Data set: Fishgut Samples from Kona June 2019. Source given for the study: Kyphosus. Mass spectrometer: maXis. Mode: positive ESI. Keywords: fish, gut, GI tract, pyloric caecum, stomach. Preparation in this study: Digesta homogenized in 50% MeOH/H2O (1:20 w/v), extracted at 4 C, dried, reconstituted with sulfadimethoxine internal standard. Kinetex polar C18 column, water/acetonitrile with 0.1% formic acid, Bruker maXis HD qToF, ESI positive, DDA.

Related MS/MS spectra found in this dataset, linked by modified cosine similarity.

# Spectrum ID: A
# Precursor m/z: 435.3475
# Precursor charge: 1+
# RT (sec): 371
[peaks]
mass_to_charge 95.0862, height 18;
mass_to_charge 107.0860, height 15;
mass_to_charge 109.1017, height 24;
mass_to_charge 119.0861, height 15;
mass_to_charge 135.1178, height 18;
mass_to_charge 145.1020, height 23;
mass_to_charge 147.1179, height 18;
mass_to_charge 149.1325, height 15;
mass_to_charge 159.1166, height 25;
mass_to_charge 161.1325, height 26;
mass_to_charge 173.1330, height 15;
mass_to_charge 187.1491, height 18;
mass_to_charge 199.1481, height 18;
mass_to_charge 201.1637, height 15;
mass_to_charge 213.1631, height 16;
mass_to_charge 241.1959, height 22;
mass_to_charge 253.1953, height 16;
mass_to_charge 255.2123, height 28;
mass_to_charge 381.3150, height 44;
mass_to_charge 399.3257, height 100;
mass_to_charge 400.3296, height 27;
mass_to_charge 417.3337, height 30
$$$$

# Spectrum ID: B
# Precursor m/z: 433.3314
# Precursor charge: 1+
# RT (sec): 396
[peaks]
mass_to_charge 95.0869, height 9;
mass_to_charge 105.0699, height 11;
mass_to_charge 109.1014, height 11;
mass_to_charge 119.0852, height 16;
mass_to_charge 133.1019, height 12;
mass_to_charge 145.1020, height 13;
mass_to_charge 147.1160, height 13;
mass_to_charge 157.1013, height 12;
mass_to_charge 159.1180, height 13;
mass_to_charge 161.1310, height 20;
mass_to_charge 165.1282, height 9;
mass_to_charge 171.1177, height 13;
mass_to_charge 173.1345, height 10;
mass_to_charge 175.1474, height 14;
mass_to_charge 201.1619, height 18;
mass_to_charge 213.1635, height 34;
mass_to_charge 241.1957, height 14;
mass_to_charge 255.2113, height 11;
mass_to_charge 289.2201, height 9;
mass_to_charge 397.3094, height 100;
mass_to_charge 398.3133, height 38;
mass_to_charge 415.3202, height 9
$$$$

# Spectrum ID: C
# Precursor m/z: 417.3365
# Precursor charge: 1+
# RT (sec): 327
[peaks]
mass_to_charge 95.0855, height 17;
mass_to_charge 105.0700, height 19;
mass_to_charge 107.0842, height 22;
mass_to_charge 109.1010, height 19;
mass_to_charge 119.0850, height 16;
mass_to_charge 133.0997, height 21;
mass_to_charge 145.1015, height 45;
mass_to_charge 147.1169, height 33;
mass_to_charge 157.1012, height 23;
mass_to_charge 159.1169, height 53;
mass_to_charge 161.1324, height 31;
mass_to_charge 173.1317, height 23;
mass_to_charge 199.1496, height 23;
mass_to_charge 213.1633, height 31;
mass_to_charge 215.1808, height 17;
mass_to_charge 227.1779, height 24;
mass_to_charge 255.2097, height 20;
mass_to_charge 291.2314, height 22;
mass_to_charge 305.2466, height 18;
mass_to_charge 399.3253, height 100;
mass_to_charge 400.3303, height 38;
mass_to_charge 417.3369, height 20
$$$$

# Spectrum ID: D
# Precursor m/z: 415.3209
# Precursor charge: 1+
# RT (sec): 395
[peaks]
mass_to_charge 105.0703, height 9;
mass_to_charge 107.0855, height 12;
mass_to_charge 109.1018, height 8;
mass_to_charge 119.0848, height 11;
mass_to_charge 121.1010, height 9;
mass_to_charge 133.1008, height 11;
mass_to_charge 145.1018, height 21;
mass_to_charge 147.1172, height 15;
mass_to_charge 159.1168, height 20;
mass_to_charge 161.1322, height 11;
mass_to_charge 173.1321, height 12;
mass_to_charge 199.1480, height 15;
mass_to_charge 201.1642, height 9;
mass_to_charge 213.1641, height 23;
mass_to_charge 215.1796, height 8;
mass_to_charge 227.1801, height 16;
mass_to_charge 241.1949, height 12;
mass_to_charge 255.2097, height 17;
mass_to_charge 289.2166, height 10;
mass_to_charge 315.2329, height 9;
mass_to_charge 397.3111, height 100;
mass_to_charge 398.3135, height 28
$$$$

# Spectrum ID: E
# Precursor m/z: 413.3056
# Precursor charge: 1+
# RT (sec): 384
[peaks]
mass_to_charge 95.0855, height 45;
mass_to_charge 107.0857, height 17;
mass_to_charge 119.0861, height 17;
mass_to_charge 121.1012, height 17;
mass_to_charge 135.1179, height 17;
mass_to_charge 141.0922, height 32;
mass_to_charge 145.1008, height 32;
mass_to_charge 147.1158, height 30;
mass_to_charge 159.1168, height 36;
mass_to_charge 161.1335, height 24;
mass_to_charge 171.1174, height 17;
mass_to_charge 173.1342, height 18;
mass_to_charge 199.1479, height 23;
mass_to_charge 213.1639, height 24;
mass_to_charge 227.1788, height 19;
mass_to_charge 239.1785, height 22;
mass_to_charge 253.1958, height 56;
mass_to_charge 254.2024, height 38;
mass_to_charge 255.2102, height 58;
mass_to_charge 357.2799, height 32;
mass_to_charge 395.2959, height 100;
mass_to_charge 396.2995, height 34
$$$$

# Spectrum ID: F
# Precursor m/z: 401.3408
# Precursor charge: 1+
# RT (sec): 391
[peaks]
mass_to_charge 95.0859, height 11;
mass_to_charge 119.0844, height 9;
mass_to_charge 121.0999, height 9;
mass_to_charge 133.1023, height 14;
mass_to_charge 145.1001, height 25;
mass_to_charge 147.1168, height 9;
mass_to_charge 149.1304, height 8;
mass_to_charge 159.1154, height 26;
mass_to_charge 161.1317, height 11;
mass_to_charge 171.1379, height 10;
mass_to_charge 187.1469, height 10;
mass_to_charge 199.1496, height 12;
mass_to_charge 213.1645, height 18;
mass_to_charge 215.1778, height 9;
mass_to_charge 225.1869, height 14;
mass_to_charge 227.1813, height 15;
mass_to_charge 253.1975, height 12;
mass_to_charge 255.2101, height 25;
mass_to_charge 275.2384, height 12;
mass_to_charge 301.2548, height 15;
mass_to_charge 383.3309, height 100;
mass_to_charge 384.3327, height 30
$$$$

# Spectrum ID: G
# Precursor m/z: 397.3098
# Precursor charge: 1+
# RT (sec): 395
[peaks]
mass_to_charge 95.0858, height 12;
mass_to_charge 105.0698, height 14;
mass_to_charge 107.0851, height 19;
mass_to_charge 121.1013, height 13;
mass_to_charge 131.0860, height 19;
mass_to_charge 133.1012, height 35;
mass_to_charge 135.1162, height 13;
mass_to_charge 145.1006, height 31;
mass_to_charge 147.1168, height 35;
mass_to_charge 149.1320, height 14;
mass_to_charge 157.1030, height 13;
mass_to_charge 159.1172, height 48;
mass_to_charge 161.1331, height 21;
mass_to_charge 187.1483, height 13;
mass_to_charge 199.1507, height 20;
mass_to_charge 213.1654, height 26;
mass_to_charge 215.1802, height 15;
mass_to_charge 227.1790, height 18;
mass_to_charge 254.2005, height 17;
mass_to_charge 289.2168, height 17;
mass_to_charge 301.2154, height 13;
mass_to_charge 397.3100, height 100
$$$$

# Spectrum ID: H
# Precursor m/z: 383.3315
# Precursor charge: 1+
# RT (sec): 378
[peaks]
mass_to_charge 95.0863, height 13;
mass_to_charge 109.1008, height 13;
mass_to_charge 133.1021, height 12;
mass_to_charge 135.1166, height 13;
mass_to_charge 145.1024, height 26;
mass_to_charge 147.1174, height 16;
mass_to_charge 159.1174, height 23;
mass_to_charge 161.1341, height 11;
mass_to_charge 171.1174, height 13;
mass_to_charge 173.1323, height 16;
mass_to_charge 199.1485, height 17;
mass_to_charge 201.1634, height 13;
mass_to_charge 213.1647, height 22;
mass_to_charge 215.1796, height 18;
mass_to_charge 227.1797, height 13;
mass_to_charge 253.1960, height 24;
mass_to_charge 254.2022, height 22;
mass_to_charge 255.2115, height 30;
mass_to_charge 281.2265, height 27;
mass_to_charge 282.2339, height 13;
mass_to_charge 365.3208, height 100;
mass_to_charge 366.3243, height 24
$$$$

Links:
B vs D: delta m/z 18.0105, +H2O
A vs B: delta m/z 2.0161, +H2
D vs F: delta m/z 13.9801, +O -H2
C vs D: delta m/z 2.0155, +H2
D vs H: delta m/z 31.9894, +O2
D vs E: delta m/z 2.0153, +H2
D vs G: delta m/z 18.0112, +H2O

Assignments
B: Neutral formula C27H46O5 ([M+H-H2O]+); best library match trihydroxycholestanoic acid, SMILES CC(CCCC(C)C1CCC2C3C(O)CC4CC(O)CCC4(C)C3CC(O)C12C)C(=O)O. Compound class: Steroids and steroid derivatives.
D: trihydroxycholestanoic acid, C27H46O5, [M+H-2H2O]+, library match (level 2). SMILES CC12CCC(O)CC1CC(O)C1C2CC(O)C2(C)C(C(C)CCCC(C)C(=O)O)CCC12. Compound class: Steroids and steroid derivatives.
A: Putatively Latimerol (C27H48O5, [M+H-H2O]+): CC(CCCC(CO)CO)C1CCC2C3C(O)CC4CC(O)CCC4(C)C3CC(O)C12C Could also be 5beta-Bufol (CC(CCCC(C)(O)CO)C1CCC2C3C(O)CC4CC(O)CCC4(C)C3CC(O)C12C). Belongs to Lipids and lipid-like molecules / Steroids and steroid derivatives.
F: Likely formula C27H44O2 ([M+H]+, ion C27H45O2+). Likely class: Steroids and steroid derivatives.
C: Ion formula C27H45O3+; adduct and structure open. Likely class: Steroids and steroid derivatives.
H: Ion formula C27H43O+; adduct and structure open. Likely class: Steroids and steroid derivatives.
E: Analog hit: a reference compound | CC(CCCC(=O)O)C1CCC2C3C(O)CC4CC(O)CCC4(C)C3CC(O)C12C | [M+H-2H2O]+ | delta +26.0157 | +C2H2. That gives C27H41O3+. Likely change: C2H2 more (two carbons and a double bond). The formula is firmer than the structure.
G: Ion formula C27H41O2+; adduct and structure open. Likely class: Steroids and steroid derivatives. Possibly an in-source product of D.
